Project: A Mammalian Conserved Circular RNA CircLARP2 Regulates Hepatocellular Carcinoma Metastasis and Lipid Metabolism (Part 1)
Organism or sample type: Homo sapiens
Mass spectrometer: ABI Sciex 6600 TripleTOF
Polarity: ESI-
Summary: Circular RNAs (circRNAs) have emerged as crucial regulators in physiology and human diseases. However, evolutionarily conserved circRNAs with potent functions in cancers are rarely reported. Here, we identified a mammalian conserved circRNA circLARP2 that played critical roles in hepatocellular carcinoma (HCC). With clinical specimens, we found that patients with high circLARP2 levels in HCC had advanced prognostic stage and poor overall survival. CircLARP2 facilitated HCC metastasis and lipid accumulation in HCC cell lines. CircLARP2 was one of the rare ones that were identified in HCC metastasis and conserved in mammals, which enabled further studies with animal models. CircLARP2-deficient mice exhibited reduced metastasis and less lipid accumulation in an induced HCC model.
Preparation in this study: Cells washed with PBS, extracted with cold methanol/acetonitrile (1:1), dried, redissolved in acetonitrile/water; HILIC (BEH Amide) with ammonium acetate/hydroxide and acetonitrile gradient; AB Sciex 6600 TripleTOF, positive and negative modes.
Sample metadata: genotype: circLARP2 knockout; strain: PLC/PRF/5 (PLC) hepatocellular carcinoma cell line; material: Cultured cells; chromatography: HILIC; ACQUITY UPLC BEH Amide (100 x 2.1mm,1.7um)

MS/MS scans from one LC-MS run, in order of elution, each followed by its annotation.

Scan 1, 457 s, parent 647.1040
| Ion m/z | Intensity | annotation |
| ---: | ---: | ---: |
| 78.958 | 3 |  |
| 300.052 | 21 | C15H10NO6- |
| 323.027 | 100 |  |
| 324.033 | 4 |  |
| 346.061 | 3 |  |
| 402.990 | 2 |  |
Call: Ion formula C17H33N2O20P2-; adduct and structure open. This ion alone may not settle the call.

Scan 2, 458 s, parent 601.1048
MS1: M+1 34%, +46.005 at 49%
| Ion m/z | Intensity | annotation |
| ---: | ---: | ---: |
| 78.958 | 3 |  |
| 96.970 | 3 |  |
| 300.045 | 100 | C15H11NO4P- |
| 301.046 | 3 |  |
| 378.000 | 3 |  |
| 380.008 | 2 |  |
Call: Ion formula C16H31N2O18P2-; adduct and structure open.
Candidates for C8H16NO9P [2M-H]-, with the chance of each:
- N-Acetyl-D-Glucosamine 6-Phosphate, CC(=O)NC1C(O)OC(COP(=O)(O)O)C(O)C1O: 0.30
- CC(=O)NC(C=O)C(O)C(OP(=O)(O)O)C(O)CO: 0.05
- CC(=O)NC(C=O)C(O)C(O)C(O)COP(=O)(O)O: 0.03
- not listed: 0.62

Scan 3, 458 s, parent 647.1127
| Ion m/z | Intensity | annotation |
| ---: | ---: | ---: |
| 78.962 | 3 |  |
| 199.005 | 2 |  |
| 300.047 | 69 | C8H15NO9P- |
| 301.051 | 3 |  |
| 323.027 | 100 |  |
| 346.051 | 8 |  |
| 402.990 | 3 |  |
Call: Ion formula C17H33N2O20P2-; adduct and structure open. This ion alone may not settle the call.

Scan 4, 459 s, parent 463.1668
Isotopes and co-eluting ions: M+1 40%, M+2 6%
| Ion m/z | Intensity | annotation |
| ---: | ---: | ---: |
| 78.962 | 6 |  |
| 96.010 | 6 | C4H2NO2- |
| 96.972 | 6 |  |
| 113.037 | 26 | C4H5N2O2- |
| 128.038 | 100 |  |
| 146.047 | 98 | C5H8NO4- |
| 148.012 | 6 |  |
| 160.007 | 8 |  |
| 179.044 | 8 | C8H7N2O3- |
| 196.073 | 39 | C8H10N3O3- |
| 214.082 | 18 | C8H12N3O4- |
| 243.058 | 31 |  |
| 304.053 | 8 |  |
| 316.117 | 10 |  |
| 323.027 | 20 |  |
| 334.127 | 18 | C12H20N3O8- |
| 343.130 | 50 |  |
| 463.166 | 56 | C17H27N4O11- (precursor) |
Call: C17H27N4O11-; most likely C17H28N4O11 as [M-H]-. No structure assigned.
Candidates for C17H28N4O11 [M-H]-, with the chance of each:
- CC(=O)NC1C(NC(=O)CC(N)C(=O)NC(CCC(=O)O)C(=O)O)OC(CO)C(O)C1O (in silico): 0.11
- not listed: 0.89

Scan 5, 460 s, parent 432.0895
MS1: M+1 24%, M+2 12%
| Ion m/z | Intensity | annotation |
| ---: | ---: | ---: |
| 78.958 | 41 | O3P- |
| 96.968 | 22 | H2O4P- |
| 128.038 | 11 |  |
| 138.979 | 6 | C2H4O5P- |
| 180.979 | 6 |  |
| 192.992 | 6 | C5H6O6P- |
| 199.001 | 11 |  |
| 209.052 | 6 |  |
| 211.005 | 68 |  |
| 227.063 | 11 |  |
| 229.023 | 11 |  |
| 253.036 | 6 | C11H9O7- |
| 282.996 | 6 |  |
| 300.048 | 100 | C8H15NO9P- |
| 300.866 | 6 |  |
| 317.147 | 6 |  |
| 342.056 | 11 |  |
| 406.028 | 11 |  |
Call: C13H23NO13P-; most likely C13H24NO13P as [M-H]-. No structure assigned.

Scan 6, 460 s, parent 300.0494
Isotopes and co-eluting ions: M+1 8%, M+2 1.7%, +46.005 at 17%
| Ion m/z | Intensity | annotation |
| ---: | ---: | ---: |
| 78.958 | 100 | O3P- |
| 96.970 | 21 | H2O4P- |
Call: Ion formula C8H15NO9P-; adduct and structure open. May be an in-source fragment.

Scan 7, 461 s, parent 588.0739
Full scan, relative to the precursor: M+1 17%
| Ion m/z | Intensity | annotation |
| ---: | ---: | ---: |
| 78.958 | 5 | O3P- |
| 150.039 | 3 |  |
| 158.928 | 5 |  |
| 211.007 | 2 |  |
| 272.965 | 2 |  |
| 304.982 | 11 |  |
| 322.045 | 2 |  |
| 344.036 | 18 |  |
| 362.048 | 26 |  |
| 424.001 | 24 |  |
| 442.017 | 77 | C10H14N5O11P2- |
| 443.007 | 2 |  |
| 490.087 | 2 |  |
| 588.068 | 100 | C16H24N5O15P2- (precursor) |
Call: Ion formula C16H24N5O15P2-; adduct and structure open.

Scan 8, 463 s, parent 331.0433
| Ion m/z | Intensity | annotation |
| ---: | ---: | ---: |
| 78.958 | 100 | O3P- |
| 96.972 | 14 |  |
| 101.018 | 4 |  |
| 110.984 | 4 |  |
| 115.005 | 4 |  |
| 128.043 | 4 |  |
| 150.979 | 14 | C3H4O5P- |
| 159.013 | 7 | C2H7O8- |
| 168.986 | 4 |  |
| 170.952 | 4 |  |
| 171.010 | 7 |  |
| 174.973 | 7 |  |
| 182.931 | 4 |  |
| 185.058 | 4 |  |
| 214.962 | 10 |  |
| 218.971 | 4 |  |
| 241.012 | 4 |  |
| 259.021 | 54 | C6H12O9P- |
Call: C9H16O11P-; most likely C9H17O11P as [M-H]-. No structure assigned. Class: Organooxygen compounds.
Candidates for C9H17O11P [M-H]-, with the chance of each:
- O=C(CO)COP(=O)(O)OC1C(O)C(O)C(O)C(O)C1O (in silico): 0.19
- O=C(O)CCOP(=O)(O)OC1C(O)C(O)C(O)C(O)C1O (in silico): 0.03
- not listed: 0.78

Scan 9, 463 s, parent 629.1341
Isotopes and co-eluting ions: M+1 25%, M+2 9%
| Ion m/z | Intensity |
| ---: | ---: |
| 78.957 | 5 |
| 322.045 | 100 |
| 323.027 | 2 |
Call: C20H30N4O17P-; most likely C20H31N4O17P as [M-H]-. No structure assigned.
Candidates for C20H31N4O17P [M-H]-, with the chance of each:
- CMP-N-glycoloyl-beta-neuraminic acid, Nc1ccn(C2OC(COP(=O)(O)OC3(C(=O)O)CC(O)C(NC(=O)CO)C(C(O)C(O)CO)O3)C(O)C2O)c(=O)n1: 0.49
- Nc1ccn(C2OC(COP(=O)(O)OCC(O)C(O)C3OC(O)(C(=O)O)CC(O)C3NC(=O)CO)C(O)C2O)c(=O)n1: 0.04
- CC(=O)NC1C(O)CC(OOP(=O)(O)OCC2OC(n3ccc(N)nc3=O)C(O)C2O)(C(=O)O)OC1C(O)C(O)CO: 0.03
- not listed: 0.44

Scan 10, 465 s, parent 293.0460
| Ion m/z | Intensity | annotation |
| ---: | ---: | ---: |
| 40.016 | 10 |  |
| 40.022 | 19 |  |
| 58.028 | 19 | C2H4NO- |
| 71.016 | 100 | C3H3O2- |
| 74.026 | 29 | C2H4NO2- |
| 78.963 | 48 |  |
| 96.960 | 19 | HO4S- |
| 99.058 | 66 | C4H7N2O- |
| 104.998 | 10 |  |
| 115.005 | 91 | C4H3O4- |
| 125.079 | 10 |  |
| 139.057 | 29 | C8H11S- |
| 143.045 | 48 | C5H7N2O3- |
| 148.991 | 10 | C4H5O4S- |
| 150.977 | 19 |  |
| 151.053 | 19 |  |
| 174.947 | 29 |  |
| 177.029 | 19 | C8H5N2O3- |
Call: C9H13N2O7S-; most likely C9H14N2O7S as [M-H]-. No structure assigned. Class: Carboxylic acids and derivatives.
Candidates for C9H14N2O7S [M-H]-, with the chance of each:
- NC(CSC(CC(=O)O)C(=O)O)C(=O)NCC(=O)O (in silico): 0.16
- not listed: 0.84

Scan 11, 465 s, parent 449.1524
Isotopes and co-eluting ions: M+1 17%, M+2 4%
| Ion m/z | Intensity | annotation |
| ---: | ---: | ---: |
| 88.040 | 24 | C3H6NO2- |
| 113.034 | 92 |  |
| 115.005 | 30 | C4H3O4- |
| 132.031 | 100 | C4H6NO4- |
| 141.071 | 7 | C11H9- |
| 168.032 | 15 |  |
| 179.042 | 9 |  |
| 185.062 | 21 | C12H9O2- |
| 196.074 | 44 |  |
| 213.102 | 65 | C13H13N2O- |
| 214.084 | 41 | C8H12N3O4- |
| 229.047 | 84 | C8H9N2O6- |
| 311.098 | 7 |  |
| 316.117 | 19 | C12H18N3O7- |
| 329.106 | 49 | C11H21O11- |
| 334.127 | 16 | C12H20N3O8- |
| 432.129 | 11 | C16H22N3O11- |
| 449.151 | 75 | C16H25N4O11- (precursor) |
Call: C16H25N4O11-; most likely C16H26N4O11 as [M-H]-. No structure assigned.
Candidates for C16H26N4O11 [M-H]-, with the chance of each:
- CC(=O)NC1C(NC(=O)CC(N)C(=O)NC(CC(=O)O)C(=O)O)OC(CO)C(O)C1O (in silico): 0.12
- not listed: 0.88

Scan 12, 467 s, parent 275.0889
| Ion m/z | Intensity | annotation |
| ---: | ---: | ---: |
| 54.037 | 3 |  |
| 78.958 | 5 |  |
| 82.032 | 5 |  |
| 84.043 | 7 |  |
| 96.012 | 3 |  |
| 96.970 | 7 |  |
| 101.070 | 7 | C4H9N2O- |
| 102.056 | 48 | C4H8NO2- |
| 109.048 | 5 |  |
| 109.082 | 3 |  |
| 110.024 | 3 |  |
| 113.073 | 5 | C5H9N2O- |
| 126.093 | 3 |  |
| 127.054 | 31 |  |
| 128.037 | 100 | C5H6NO3- |
| 146.047 | 24 | C5H8NO4- |
| 169.103 | 5 |  |
| 213.090 | 5 | C9H13N2O4- |
Call: Ion formula C10H15N2O7-; adduct and structure open. Class: Carboxylic acids and derivatives.
